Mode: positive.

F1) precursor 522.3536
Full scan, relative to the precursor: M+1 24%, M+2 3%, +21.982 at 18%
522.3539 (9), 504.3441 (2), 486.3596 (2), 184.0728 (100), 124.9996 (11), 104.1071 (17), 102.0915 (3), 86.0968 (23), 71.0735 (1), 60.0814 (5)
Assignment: [M+H]+ of LPC 18:1, C26H52NO7P (rule-based lipid annotation). Elutes at 4.6 min. CE 35.
Assigned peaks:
  m/z 522.3539 precursor
  m/z 184.0728 C5H15NO4P+
  m/z 124.9996 C2H6O4P+
  m/z 104.1071 C5H14NO+
  m/z 86.0968 C5H12N+
  m/z 60.0814 C3H10N+

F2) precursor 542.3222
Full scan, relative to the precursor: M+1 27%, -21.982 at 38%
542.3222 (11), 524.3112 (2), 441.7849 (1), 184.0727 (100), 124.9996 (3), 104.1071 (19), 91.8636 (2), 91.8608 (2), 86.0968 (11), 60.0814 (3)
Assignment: [M+H]+ of LPC 20:5, C28H48NO7P (rule-based lipid annotation). Elutes at 4.5 min. CE 35.
Assigned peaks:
  m/z 542.3222 precursor
  m/z 184.0727 C5H15NO4P+
  m/z 104.1071 C5H14NO+
  m/z 86.0968 C5H12N+

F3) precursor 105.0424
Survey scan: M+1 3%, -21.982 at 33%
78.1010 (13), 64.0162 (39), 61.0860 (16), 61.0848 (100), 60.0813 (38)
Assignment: Not annotated. Elutes at 12.5 min. CE 35.

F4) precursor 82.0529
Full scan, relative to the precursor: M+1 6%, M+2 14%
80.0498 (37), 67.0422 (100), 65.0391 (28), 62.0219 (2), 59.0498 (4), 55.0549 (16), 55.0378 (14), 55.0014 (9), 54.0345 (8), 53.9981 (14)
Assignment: Unassigned. Elutes at 4.6 min. CE 35.

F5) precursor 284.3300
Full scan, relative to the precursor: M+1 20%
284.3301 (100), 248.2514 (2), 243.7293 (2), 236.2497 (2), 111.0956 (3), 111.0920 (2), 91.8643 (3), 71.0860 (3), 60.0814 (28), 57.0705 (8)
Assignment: The ion is C19H42N+. Estimated probability 0.99. Elutes at 13.5 min. CE 35.
Assigned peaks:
  m/z 284.3301 precursor
  m/z 71.0860 C5H11+
  m/z 60.0814 C3H10N+
  m/z 57.0705 C4H9+

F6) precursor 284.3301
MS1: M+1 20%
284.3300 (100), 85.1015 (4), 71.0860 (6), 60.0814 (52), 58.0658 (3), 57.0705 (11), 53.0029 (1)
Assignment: Likely formula C19H42N ([M]+, ion C19H42N+). Estimated probability 1.00. Elutes at 14.0 min. CE 35.
Assigned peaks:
  m/z 284.3300 precursor
  m/z 85.1015 C6H13+ loss of C13H29N
  m/z 71.0860 C5H11+
  m/z 60.0814 C3H10N+
  m/z 58.0658 C3H8N+
  m/z 57.0705 C4H9+

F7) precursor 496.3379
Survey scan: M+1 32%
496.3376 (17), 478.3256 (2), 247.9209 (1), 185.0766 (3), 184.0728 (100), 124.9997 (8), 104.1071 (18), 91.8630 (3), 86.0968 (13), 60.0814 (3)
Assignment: Level 3: LPC 16:0 | C24H50NO7P | [M+H]+. Elutes at 4.7 min. CE 35.
Assigned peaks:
  m/z 496.3376 precursor
  m/z 184.0728 C5H15NO4P+
  m/z 124.9997 C2H6O4P+
  m/z 104.1071 C5H14NO+
  m/z 86.0968 C5H12N+

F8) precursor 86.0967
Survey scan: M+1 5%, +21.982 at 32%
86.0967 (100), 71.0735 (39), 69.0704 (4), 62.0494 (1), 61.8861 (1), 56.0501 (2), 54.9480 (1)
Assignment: Unassigned. Elutes at 4.7 min. CE 35.

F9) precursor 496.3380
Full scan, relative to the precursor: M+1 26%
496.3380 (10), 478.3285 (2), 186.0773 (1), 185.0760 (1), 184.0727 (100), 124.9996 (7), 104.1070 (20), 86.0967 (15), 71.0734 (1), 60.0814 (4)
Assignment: Lipid: LPC 16:0 (C24H50NO7P, [M+H]+). Elutes at 4.5 min. CE 35.
Assigned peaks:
  m/z 496.3380 precursor
  m/z 184.0727 C5H15NO4P+
  m/z 124.9996 C2H6O4P+
  m/z 104.1070 C5H14NO+
  m/z 86.0967 C5H12N+
  m/z 60.0814 C3H10N+

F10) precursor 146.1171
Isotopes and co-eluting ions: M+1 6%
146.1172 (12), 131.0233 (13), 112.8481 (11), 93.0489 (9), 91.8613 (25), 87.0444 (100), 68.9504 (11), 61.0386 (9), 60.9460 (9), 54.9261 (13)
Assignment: The ion is C7H16NO2+. Estimated probability 0.99. Elutes at 14.9 min. CE 35.
Assigned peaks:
  m/z 146.1172 precursor
  m/z 87.0444 C4H7O2+ loss of C3H9N

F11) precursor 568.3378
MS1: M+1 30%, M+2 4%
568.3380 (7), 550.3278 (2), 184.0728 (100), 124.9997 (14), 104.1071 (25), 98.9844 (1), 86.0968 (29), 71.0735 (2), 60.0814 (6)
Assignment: Level 3: LPC 22:6 | C30H50NO7P | [M+H]+. Elutes at 4.6 min. CE 35.
Assigned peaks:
  m/z 568.3380 precursor
  m/z 184.0728 C5H15NO4P+
  m/z 124.9997 C2H6O4P+
  m/z 104.1071 C5H14NO+
  m/z 86.0968 C5H12N+
  m/z 60.0814 C3H10N+

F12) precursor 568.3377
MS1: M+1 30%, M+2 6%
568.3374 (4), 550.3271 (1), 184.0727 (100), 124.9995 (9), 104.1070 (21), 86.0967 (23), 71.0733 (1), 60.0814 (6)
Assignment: lysophosphatidylcholine; LPC 22:6; C30H50NO7P; [M+H]+. Elutes at 4.9 min. CE 35.
Assigned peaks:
  m/z 568.3374 precursor
  m/z 184.0727 C5H15NO4P+
  m/z 124.9995 C2H6O4P+
  m/z 104.1070 C5H14NO+
  m/z 86.0967 C5H12N+
  m/z 60.0814 C3H10N+

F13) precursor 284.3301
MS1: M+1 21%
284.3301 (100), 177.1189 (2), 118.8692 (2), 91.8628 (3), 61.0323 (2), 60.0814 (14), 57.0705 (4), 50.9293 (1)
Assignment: The ion is C19H42N+. Estimated probability 1.00. Elutes at 13.1 min. CE 35.
Assigned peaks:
  m/z 284.3301 precursor
  m/z 60.0814 C3H10N+
  m/z 57.0705 C4H9+

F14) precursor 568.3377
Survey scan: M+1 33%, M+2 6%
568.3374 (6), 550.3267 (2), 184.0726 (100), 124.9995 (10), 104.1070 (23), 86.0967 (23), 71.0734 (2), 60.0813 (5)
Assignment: Level 3: LPC 22:6 | C30H50NO7P | [M+H]+. Elutes at 4.7 min. CE 35.
Assigned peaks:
  m/z 568.3374 precursor
  m/z 184.0726 C5H15NO4P+
  m/z 124.9995 C2H6O4P+
  m/z 104.1070 C5H14NO+
  m/z 86.0967 C5H12N+
  m/z 60.0813 C3H10N+

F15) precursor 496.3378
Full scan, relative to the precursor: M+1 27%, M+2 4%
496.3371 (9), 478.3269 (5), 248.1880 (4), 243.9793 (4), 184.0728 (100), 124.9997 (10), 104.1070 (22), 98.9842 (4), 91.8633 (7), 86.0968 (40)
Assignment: Lipid: LPC 16:0 (C24H50NO7P, [M+H]+). Elutes at 4.8 min. CE 35.
Assigned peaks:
  m/z 496.3371 precursor
  m/z 184.0728 C5H15NO4P+
  m/z 124.9997 C2H6O4P+
  m/z 104.1070 C5H14NO+
  m/z 86.0968 C5H12N+

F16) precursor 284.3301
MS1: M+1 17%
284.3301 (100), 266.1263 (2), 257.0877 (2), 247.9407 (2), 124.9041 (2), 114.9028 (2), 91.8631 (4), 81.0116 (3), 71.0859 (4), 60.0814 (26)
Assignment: The ion is C19H42N+. Estimated probability 0.97. Elutes at 6.6 min. CE 35.
Assigned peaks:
  m/z 284.3301 precursor
  m/z 71.0859 C5H11+
  m/z 60.0814 C3H10N+

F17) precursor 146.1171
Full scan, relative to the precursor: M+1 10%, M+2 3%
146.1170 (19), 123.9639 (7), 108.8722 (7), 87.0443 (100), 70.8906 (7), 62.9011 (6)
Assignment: The ion is C7H16NO2+. Estimated probability 1.00. Elutes at 14.7 min. CE 35.
Assigned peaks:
  m/z 146.1170 precursor
  m/z 87.0443 C4H7O2+ loss of C3H9N

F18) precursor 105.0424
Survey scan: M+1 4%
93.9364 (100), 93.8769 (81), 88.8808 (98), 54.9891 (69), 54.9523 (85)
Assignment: Unassigned. Elutes at 7.0 min. CE 35.

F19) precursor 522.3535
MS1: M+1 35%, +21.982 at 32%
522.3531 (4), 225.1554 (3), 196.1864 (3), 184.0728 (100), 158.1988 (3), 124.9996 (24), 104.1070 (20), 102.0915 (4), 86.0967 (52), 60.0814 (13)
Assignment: LPC 18:1, C26H52NO7P, [M+H]+; lysophosphatidylcholine by its class-specific fragments. Elutes at 4.8 min. CE 35.
Assigned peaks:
  m/z 522.3531 precursor
  m/z 184.0728 C5H15NO4P+
  m/z 124.9996 C2H6O4P+
  m/z 104.1070 C5H14NO+
  m/z 86.0967 C5H12N+
  m/z 60.0814 C3H10N+

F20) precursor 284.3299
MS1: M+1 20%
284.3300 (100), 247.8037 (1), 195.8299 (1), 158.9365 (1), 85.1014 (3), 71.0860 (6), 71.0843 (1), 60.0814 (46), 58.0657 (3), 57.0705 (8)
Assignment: Likely formula C19H42N ([M]+, ion C19H42N+). Estimated probability 0.99. Elutes at 13.7 min. CE 35.
Assigned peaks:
  m/z 284.3300 precursor
  m/z 85.1014 C6H13+ loss of C13H29N
  m/z 71.0860 C5H11+
  m/z 60.0814 C3H10N+
  m/z 58.0657 C3H8N+
  m/z 57.0705 C4H9+

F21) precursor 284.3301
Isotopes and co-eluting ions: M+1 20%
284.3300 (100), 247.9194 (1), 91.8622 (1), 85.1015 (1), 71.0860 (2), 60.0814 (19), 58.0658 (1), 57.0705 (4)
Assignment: Likely formula C19H42N ([M]+, ion C19H42N+). Estimated probability 1.00. Elutes at 13.3 min. CE 35.
Assigned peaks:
  m/z 284.3300 precursor
  m/z 85.1015 C6H13+ loss of C13H29N
  m/z 71.0860 C5H11+
  m/z 60.0814 C3H10N+
  m/z 58.0658 C3H8N+
  m/z 57.0705 C4H9+

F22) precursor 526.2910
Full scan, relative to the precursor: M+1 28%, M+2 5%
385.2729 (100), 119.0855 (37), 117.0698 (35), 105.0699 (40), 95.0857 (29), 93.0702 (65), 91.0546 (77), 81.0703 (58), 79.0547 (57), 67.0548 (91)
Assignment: Fragments are those of a lysophosphatidylethanolamine. Mass fits LPE 22:6, C27H44NO7P, as [M+H]+. Elutes at 4.6 min. CE 35.
Assigned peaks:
  m/z 385.2729 C25H37O3+ loss of C2H8NO4P
  m/z 119.0855 C9H11+
  m/z 117.0698 C9H9+
  m/z 105.0699 C8H9+
  m/z 95.0857 C7H11+
  m/z 93.0702 C7H9+
  m/z 91.0546 C7H7+
  m/z 81.0703 C6H9+
  m/z 79.0547 C6H7+
  m/z 67.0548 C5H7+

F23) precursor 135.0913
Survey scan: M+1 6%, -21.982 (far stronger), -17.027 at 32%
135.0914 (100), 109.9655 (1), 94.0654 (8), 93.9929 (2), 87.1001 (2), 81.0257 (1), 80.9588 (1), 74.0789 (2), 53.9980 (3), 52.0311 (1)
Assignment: Unassigned. Elutes at 4.6 min. CE 35.

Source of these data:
MS platform: Thermo Q Exactive Orbitrap
Sample: run type: pooled QC; chromatography: HILIC; Thermo Accucore Amide HILIC (150 x 2.1mm, 2.6um); material: Eye tissue
Title: Metabolomic analysis of Axon Regeneration in Xenopus laevis Retina
